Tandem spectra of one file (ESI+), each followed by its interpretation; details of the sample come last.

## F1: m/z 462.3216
strong (>30%): 137.0592 [C8H9O2+] 238.2527 [C16H32N+] 284.2581 [C17H34NO2+] 462.3221 [C27H44NO5+ precursor]
medium (5-30%): 138.0634 170.1894 [C11H24N+] 177.0550 [C10H9O3+] 239.2558 285.2603 416.3151 [C26H42NO3+ loss of CH2O2] 417.3212
weak (<5%): 145.0281 151.0749 222.2220 264.2313 266.2477 280.2629 [C18H34NO+] 460.3018
Result: Composition C27H44NO5+; not identified further. Confidence 0.96. Retention time: 7.9 min.

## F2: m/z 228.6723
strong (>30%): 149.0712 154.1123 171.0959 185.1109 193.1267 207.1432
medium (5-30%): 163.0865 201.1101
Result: No confident match or formula. Retention time: 8.1 min.

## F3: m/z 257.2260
strong (>30%): 91.0538 [C7H7+] 95.0851 [C7H11+] 105.0699 [C8H9+] 107.0856 [C8H11+] 119.0847 [C9H11+] 121.1009 [C9H13+] 131.0846 [C10H11+] 133.1002 [C10H13+] 145.0989 147.1160 [C11H15+] 159.1158 [C12H15+ loss of C7H14] 175.1474 [C13H19+ loss of C6H10] 187.1479 [C14H19+ loss of C5H10]
medium (5-30%): 79.0555 81.0705 [C6H9+] 93.0717 106.0702 109.1025 117.0702 [C9H9+] 123.1145 129.0692 [C10H9+] 132.0904 135.1166 [C10H15+] 143.0868 144.0929 146.1064 149.1305 161.1313 [C12H17+ loss of C7H12] 162.1356 163.1465 [C12H19+ loss of C7H10] 173.1332 176.1498 188.1508 189.1609 201.1638 [C15H21+ loss of C4H8] 257.2241 [C19H29+ precursor]
Result: Composition C19H29+; not identified further. Confidence 0.99. Retention time: 8.1 min.

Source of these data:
MS platform: maXis
This injection: method: C18 reverse phase UHPLC, maXis Impact HD, ESI positive, LC-MS/MS; run type: blank
Dataset: GFOP - Food - Italy - Italy plate1
Keywords: food, Italy
